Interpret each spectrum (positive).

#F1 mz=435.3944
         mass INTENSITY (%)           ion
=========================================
       81.070             2
       89.060             3
       95.086             2
      109.101            11      C8H13+
      119.086             2
      137.096             4
      149.023             3
      154.123           100    C9H16NO+
      171.149            58   C9H19N2O+
      418.369             2
      435.391             3 C27H51N2O2+ (precursor)
Annotation: Composition C27H51N2O2+; not identified further. (p = 1.00). It comes off at 11.3 min.

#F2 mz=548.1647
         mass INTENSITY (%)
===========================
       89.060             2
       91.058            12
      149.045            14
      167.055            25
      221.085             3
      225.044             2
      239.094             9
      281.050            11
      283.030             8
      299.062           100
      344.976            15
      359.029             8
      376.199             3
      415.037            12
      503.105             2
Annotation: No annotation. It comes off at 11.5 min.

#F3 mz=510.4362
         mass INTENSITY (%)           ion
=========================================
       78.990             5
       83.086             5      C6H11+
       85.102            16      C6H13+
       87.045             5     C4H7O2+
       89.060           100
      117.091             5    C6H13O2+
      133.086            52
      177.112            18
      283.175            16   C12H27O7+
      373.969             6
      493.411            10   C27H57O7+
Annotation: Ion C27H60NO7+, likely [M+NH4]+ of C27H56O7; structure open. Likely class: Organooxygen compounds. (p = 0.97). It comes off at 11.5 min.
Structure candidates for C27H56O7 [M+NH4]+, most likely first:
  50% CCCCCCCCCCCCCCCOCCOCCOCCOCCOCCOCCO
  50% none of these

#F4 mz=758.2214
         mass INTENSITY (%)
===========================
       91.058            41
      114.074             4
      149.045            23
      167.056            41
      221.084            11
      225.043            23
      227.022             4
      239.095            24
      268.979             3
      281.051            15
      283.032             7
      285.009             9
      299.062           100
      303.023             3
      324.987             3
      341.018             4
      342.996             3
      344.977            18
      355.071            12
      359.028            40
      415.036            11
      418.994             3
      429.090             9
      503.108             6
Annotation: No annotation. It comes off at 11.7 min.

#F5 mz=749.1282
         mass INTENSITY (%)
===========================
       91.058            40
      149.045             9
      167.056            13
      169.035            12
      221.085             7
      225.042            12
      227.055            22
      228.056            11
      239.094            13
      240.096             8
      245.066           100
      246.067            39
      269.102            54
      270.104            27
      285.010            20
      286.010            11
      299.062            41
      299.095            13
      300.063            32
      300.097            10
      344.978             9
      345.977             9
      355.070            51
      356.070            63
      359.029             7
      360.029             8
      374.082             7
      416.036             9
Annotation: Not annotated. It comes off at 11.8 min.

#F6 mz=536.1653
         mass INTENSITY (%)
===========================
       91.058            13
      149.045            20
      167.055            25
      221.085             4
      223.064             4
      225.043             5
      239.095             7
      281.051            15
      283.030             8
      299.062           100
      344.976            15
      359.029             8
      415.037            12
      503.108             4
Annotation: Unknown. It comes off at 11.9 min.

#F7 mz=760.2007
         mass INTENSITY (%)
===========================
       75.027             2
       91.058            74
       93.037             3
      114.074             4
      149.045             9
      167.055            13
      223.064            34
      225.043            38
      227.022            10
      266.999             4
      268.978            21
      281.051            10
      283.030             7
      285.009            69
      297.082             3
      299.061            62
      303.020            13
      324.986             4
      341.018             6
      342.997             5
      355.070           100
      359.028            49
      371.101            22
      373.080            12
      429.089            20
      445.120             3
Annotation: Unknown. It comes off at 12.2 min.

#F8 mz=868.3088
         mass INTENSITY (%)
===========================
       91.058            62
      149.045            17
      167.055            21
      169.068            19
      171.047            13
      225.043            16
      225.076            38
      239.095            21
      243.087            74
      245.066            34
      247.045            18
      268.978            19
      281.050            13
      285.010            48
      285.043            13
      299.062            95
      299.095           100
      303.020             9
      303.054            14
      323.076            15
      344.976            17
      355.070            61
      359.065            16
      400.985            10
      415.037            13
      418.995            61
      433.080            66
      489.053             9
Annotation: Unknown. It comes off at 12.2 min.

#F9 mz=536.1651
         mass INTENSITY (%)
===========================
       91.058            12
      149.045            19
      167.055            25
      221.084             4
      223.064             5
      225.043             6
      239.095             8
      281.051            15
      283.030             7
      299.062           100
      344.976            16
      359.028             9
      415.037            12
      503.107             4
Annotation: No confident match or formula. It comes off at 12.2 min.

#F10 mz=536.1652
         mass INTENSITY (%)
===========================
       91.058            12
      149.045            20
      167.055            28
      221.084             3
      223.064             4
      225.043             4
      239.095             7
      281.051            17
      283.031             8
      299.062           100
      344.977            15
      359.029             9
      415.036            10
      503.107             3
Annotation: Unassigned. It comes off at 12.4 min.

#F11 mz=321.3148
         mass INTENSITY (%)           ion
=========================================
       79.054             4       C6H7+
       81.070            32       C6H9+
       83.086            27      C6H11+
       85.102             5      C6H13+
       93.070             7       C7H9+
       95.086            40      C7H11+
       97.102            24      C7H13+
      107.086             4      C8H11+
      109.101            22      C8H13+
      111.117            11      C8H15+
      121.101            12      C9H13+
      123.117            13      C9H15+
      125.133             4      C9H17+
      135.117            15     C10H15+
      137.132             5     C10H17+
      139.171             3
      149.133            11     C11H17+
      151.148             3     C11H19+
      163.147             3
      184.890             5
      265.247             3
      275.890             3
      288.932             4
      302.993             3
      303.306            23     C22H39+
      308.028             3
      321.315           100 C22H41O+ (precursor)
Annotation: Composition C22H41O+; not identified further. Likely class: Fatty Acyls. (p = 1.00). It comes off at 12.4 min.

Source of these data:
Source given for the study: environmental samples
Instrument: Q Exactive
Sample: method: C18 reverse phase, Q Exactive; setting: reef; depth (m): 10; material: seawater dissolved organic matter; extract: solid phase extraction (PPL), methanol elution
Data set: DOM samples from Aruba 2019
Accession: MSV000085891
